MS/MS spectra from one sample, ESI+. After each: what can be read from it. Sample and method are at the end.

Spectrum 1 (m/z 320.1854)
320.1853 100 C18H26NO4+ precursor
220.1332 31 C13H18NO2+
101.0597 11 C5H9O2+
84.9206 2
83.0490 3 C5H7O+
82.9707 2
55.0546 4 C4H7+
Assignment: The ion is C18H26NO4+. Retention 152 s.

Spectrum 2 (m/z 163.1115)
163.1115 100 C11H15O+ precursor
145.1009 15 C11H13+
139.9817 2
136.1198 3
135.1165 39 C10H15+
121.1010 5 C9H13+
121.0648 2 C8H9O+
120.0884 1
119.0853 28 C9H11+
117.0697 3 C9H9+
107.0853 19 C8H11+
105.0697 2 C8H9+
97.0647 2 C6H9O+
93.0697 26 C7H9+
91.0540 6 C7H7+
81.0699 7 C6H9+
79.0543 17 C6H7+
67.0544 5 C5H7+
Assignment: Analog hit: 3-(2-methylpropyl)-3a,4,5,6-tetrahydro-2-benzofuran-1(3h)-one | CC(C)CC1OC(=O)C2=CCCCC21 | [M+H-H2O]+ | delta -14.0157 | -CH2. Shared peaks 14, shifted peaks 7. That gives C11H15O+. The scaffold is a hypothesis. Retention 160 s.

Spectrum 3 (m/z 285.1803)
285.1805 100 C14H25N2O4+ precursor
239.1743 14 C13H23N2O2+
165.0174 4
136.0760 3 C8H10NO+
94.0651 3 C6H8N+
74.9148 3
67.9462 3
51.9189 2
Assignment: C14H25N2O4+; most likely C14H24N2O4 as [M+H]+. No structure assigned. Likely class: Carboxylic acids and derivatives. Retention 162 s.
Candidates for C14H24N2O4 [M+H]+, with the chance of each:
30% Oseltamivir carboxylate, CCC(CC)OC1C=C(C(=O)O)CC(N)C1NC(C)=O
70% none of these

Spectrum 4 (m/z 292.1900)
292.1895 100 C17H26NO3+ precursor
251.1633 9 C15H23O3+
192.1380 23 C12H18NO+
162.9419 5
101.0594 8 C5H9O2+
84.0808 5 C5H10N+
70.0655 5 C4H8N+
Assignment: The ion is C17H26NO3+. Retention 174 s.

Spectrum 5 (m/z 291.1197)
291.1189 100 C14H20NaO5+ precursor
273.1089 6 C14H18NaO4+
134.9565 1
109.9766 2
101.9787 2
Assignment: The ion is C14H20NaO5+. Retention 194 s.

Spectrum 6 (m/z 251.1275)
251.1265 27 C14H19O4+ precursor
233.1169 8 C14H17O3+
205.1212 12 C13H17O2+
194.0896 4
193.0854 76 C11H13O3+
192.1106 6
191.1062 100 C12H15O2+
179.9808 4
151.0753 14 C9H11O2+
149.0959 63 C10H13O+
136.0185 3
135.0800 3
77.0375 3
76.9894 3
Assignment: C14H19O4+; most likely C14H18O4 as [M+H]+. No structure assigned. Retention 194 s.

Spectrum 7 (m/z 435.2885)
435.2889 100 C29H39O3+ precursor
417.2784 12 C29H37O2+
255.1603 6
199.1476 9 C15H19+
183.1162 6 C14H15+
173.0960 7 C12H13O+
161.1329 6 C12H17+
159.1166 35 C12H15+
147.9672 8
147.1170 12 C11H15+
145.1004 9 C11H13+
133.1008 8 C10H13+
121.1009 9 C9H13+
119.0853 12 C9H11+
107.0853 8 C8H11+
105.0701 8 C8H9+
95.0851 7 C7H11+
81.0707 6 C6H9+
Assignment: Best ion formula, uncertain: C29H39O3+. Retention 201 s.

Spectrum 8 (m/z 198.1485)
198.1486 100 C11H20NO2+ precursor
181.1424 2
180.1380 78 C11H18NO+
170.1537 2
157.0607 2
154.0733 1
152.1432 23 C10H18N+
138.0910 6 C8H12NO+
137.0958 3
137.0844 1
115.9638 8
110.0961 6 C7H12N+
109.1011 8 C8H13+
100.0754 6 C5H10NO+
75.9450 1
74.0965 11 C4H12N+
69.0701 4 C5H9+
50.9262 1
Assignment: The ion is C11H20NO2+. Retention 201 s.

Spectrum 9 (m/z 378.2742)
378.2742 60 C21H36N3O3+ precursor
360.2626 5 C21H34N3O2+
246.1485 5 C15H20NO2+
241.9210 3
218.1538 16 C14H20NO+
217.1180 3
135.9071 2
134.1371 3
133.1333 85 C6H17N2O+
117.1104 3
116.1067 100 C6H14NO+
115.1229 5 C6H15N2+
98.0962 37 C6H12N+
86.0963 92 C5H12N+
83.9878 2
58.0759 2
57.9777 2
55.9284 3
Assignment: C21H36N3O3+; most likely C21H35N3O3 as [M+H]+. No structure assigned. Retention 205 s.

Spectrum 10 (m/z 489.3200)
489.3195 100 C29H45O6+ precursor
471.3077 24 C29H43O5+
443.3157 12 C28H43O4+
247.1687 27 C16H23O2+
233.1542 13 C15H21O2+
201.1631 26 C15H21+
199.1477 12 C15H19+
187.1476 39 C14H19+
185.1325 34 C14H17+
175.1474 15 C13H19+
173.1324 27 C13H17+
161.1325 14 C12H17+
159.1166 32 C12H15+
147.1168 11 C11H15+
145.1005 27 C11H13+
133.1003 10 C10H13+
119.0855 35 C9H11+
107.0852 26 C8H11+
Assignment: The ion is C29H45O6+. Retention 248 s.

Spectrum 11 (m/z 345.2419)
345.2419 79 C22H33O3+ precursor
327.2308 100 C22H31O2+
309.2207 28 C22H29O+
299.2354 36
281.2256 22
271.2042 46
253.1943 81
173.1316 28 C13H17+
161.1321 32 C12H17+
159.1167 81 C12H15+
147.1165 31 C11H15+
145.1006 27 C11H13+
135.1166 23 C10H15+
133.1009 39 C10H13+
121.1010 25 C9H13+
107.0853 22 C8H11+
105.0697 32 C8H9+
81.0698 23 C6H9+
Assignment: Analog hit: 1beta,3alpha,7alpha-Trihydroxy-5beta-cholan-24-oic Acid | CC(CCC(=O)O)C1CCC2C3C(O)CC4CC(O)CC(O)C4(C)C3CCC12C | [M+H-2H2O]+ | delta -28.0313 | -C2H4. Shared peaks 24, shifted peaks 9. That gives C22H33O3+. Treat the relationship as a lead only. Retention 248 s.

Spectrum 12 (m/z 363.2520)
363.2546 16 C22H35O4+ precursor
345.2411 60 C22H33O3+
327.2314 100 C22H31O2+
309.2209 20 C22H29O+
299.2375 33 C21H31O+
281.2264 14 C21H29+
271.2046 30 C19H27O+
254.2014 9
253.1941 51 C19H25+
185.1310 11
173.1320 16 C13H17+
161.1318 17 C12H17+
159.1166 47 C12H15+
147.1165 22 C11H15+
145.1014 13 C11H13+
135.1166 14 C10H15+
133.1012 23 C10H13+
105.0695 19 C8H9+
Assignment: C22H35O4+; most likely C22H34O4 as [M+H]+. No structure assigned. Likely class: Steroids and steroid derivatives. Retention 249 s.
Candidates, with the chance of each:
12% Dinorhyocholic acid, CC(C(=O)O)C1CCC2C3C(O)C(O)C4CC(O)CCC4(C)C3CCC12C as [M+H-H2O]+
9% CC1C(=O)OC2CC3C4CCC5CC(O)C(O)CC5(C)C4CCC3(C)C21 as [M+H]+
8% CC(C(=O)O)C1CCC2C3CCC4CC(O)CCC4(C)C3C(=O)CC12C as [M+H]+
7% Dinoravicholic acid, CC(C(=O)O)C1C(O)CC2C3C(O)CC4CC(O)CCC4(C)C3CCC21C as [M+H-H2O]+
64% none of these

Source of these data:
Source: Rattus norvegicus
Instrument: Q Exactive
Setting: site MI
Material: cecum
Method: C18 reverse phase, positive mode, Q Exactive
Extract: 50% MeOH
Dataset: CMI - SEED - Cecum Metabolomics
Repository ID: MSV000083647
